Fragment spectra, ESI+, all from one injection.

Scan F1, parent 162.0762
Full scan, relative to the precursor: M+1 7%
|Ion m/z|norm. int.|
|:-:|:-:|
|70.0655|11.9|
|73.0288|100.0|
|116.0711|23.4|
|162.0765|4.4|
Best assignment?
Ion formula C6H12NO4+; adduct and structure open. Eluted at 6.3 min. Energy setting: 35.
Peak formulas, by exact mass: 70.0655 = C4H8N+ (loss of C2H4O4); 73.0288 = C3H5O2+ (loss of C3H7NO2); 116.0711 = C5H10NO2+ (loss of CH2O2); 162.0765 = C6H12NO4+ precursor

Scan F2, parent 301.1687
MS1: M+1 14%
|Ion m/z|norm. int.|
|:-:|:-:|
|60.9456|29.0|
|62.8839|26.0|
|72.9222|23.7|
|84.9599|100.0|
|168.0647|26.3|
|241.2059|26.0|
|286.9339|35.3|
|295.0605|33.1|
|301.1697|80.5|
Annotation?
No confident match or formula. Eluted at 6.3 min. Energy setting: 35.

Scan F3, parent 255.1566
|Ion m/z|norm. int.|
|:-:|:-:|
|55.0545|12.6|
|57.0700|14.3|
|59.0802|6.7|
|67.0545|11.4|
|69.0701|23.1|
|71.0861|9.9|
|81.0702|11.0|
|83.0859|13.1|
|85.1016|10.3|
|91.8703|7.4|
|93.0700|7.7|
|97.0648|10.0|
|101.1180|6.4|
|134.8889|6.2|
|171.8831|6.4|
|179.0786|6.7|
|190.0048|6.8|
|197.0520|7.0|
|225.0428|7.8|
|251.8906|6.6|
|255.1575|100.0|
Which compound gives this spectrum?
Ion formula C12H24NaO4+; adduct and structure open. This ion alone may not settle the call. Eluted at 6.4 min. Energy setting: 35.
Peak formulas, by exact mass: 55.0545 = C4H7+; 57.0700 = C4H9+; 67.0545 = C5H7+; 69.0701 = C5H9+; 71.0861 = C5H11+; 81.0702 = C6H9+; 83.0859 = C6H11+; 85.1016 = C6H13+; 93.0700 = C7H9+; 97.0648 = C6H9O+; 255.1575 = C12H24NaO4+ precursor

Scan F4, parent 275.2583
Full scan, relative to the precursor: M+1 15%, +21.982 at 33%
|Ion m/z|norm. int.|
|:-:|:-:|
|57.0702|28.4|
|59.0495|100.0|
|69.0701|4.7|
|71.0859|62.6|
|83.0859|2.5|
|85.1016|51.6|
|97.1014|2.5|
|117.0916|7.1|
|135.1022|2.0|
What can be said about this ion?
C16H35O3+; most likely C16H34O3 as [M+H]+. No structure assigned. Eluted at 6.3 min. Energy setting: 35.
Peak formulas, by exact mass: 57.0702 = C4H9+; 59.0495 = C3H7O+; 69.0701 = C5H9+; 71.0859 = C5H11+; 85.1016 = C6H13+; 117.0916 = C6H13O2+
Candidates for C16H34O3 [M+H]+, with the chance of each: 0.11 1-(1-decoxypropan-2-yloxy)propan-2-ol, CCCCCCCCCCOCC(C)OCC(C)O; 0.08 CC(C)CCCC(C)CCOCC(C)OCC(C)O (in silico); 0.81 other

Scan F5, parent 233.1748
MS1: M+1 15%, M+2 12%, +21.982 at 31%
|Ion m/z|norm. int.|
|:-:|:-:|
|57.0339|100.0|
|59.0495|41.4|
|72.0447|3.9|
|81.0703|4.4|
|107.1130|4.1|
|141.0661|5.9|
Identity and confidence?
Ion formula C12H25O4+; adduct and structure open. Eluted at 6.3 min. Energy setting: 35.
Peak formulas, by exact mass: 57.0339 = C3H5O+; 59.0495 = C3H7O+; 81.0703 = C6H9+
Candidates, with the chance of each: 0.05 C=CCOCC(C)OCC(C)OCC(C)O as [M+H]+; 0.05 Tetrapropylene glycol, CC(O)COC(C)COC(C)COC(C)CO as [M+H-H2O]+; 0.90 other

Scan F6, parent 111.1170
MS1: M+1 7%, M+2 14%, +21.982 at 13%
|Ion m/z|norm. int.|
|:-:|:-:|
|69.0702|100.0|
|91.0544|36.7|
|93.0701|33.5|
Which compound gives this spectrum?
Ion formula C8H15+; adduct and structure open. Eluted at 6.4 min. Energy setting: 35.
Peak formulas, by exact mass: 69.0702 = C5H9+ (loss of C3H6)

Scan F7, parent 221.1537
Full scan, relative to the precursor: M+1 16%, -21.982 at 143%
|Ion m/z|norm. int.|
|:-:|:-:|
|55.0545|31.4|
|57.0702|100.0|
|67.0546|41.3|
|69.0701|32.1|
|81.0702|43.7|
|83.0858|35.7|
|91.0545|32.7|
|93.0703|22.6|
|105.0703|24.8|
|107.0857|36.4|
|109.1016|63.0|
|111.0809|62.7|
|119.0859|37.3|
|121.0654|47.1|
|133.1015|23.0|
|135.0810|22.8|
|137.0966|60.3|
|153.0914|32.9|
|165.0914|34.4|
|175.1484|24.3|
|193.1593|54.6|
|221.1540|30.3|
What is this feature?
Ion formula C14H21O2+; adduct and structure open. Eluted at 6.3 min. Energy setting: 35.
Peak formulas, by exact mass: 55.0545 = C4H7+; 57.0702 = C4H9+; 67.0546 = C5H7+; 69.0701 = C5H9+; 81.0702 = C6H9+; 83.0858 = C6H11+; 91.0545 = C7H7+; 93.0703 = C7H9+; 105.0703 = C8H9+; 107.0857 = C8H11+; 109.1016 = C8H13+; 111.0809 = C7H11O+; 119.0859 = C9H11+; 121.0654 = C8H9O+; 133.1015 = C10H13+ (loss of C4H8O2); 135.0810 = C9H11O+ (loss of C5H10O); 137.0966 = C9H13O+ (loss of C5H8O); 153.0914 = C9H13O2+ (loss of C5H8); 165.0914 = C10H13O2+ (loss of C4H8); 175.1484 = C13H19+ (loss of CH2O2); 193.1593 = C13H21O+ (loss of CO); 221.1540 = C14H21O2+ precursor

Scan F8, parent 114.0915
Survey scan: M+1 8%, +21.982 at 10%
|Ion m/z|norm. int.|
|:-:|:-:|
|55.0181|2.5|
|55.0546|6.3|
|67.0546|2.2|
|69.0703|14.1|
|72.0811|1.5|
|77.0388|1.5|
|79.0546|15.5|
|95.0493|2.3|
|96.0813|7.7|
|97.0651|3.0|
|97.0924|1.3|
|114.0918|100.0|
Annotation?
Ion formula C6H12NO+; adduct and structure open. Eluted at 6.4 min. Energy setting: 35.
Peak formulas, by exact mass: 55.0181 = C3H3O+ (loss of C3H9N); 55.0546 = C4H7+ (loss of C2H5NO); 67.0546 = C5H7+ (loss of CH5NO); 69.0703 = C5H9+ (loss of CH3NO); 72.0811 = C4H10N+ (loss of C2H2O); 79.0546 = C6H7+ (loss of H2O + NH3); 96.0813 = C6H10N+ (loss of H2O); 97.0651 = C6H9O+ (loss of NH3); 114.0918 = C6H12NO+ precursor

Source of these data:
Organism: Vibrio cholerae
Mass spectrometer: Thermo Fusion Orbitrap
Strain: N16961 background
Material: bacterial cells
Method: rp pos
Run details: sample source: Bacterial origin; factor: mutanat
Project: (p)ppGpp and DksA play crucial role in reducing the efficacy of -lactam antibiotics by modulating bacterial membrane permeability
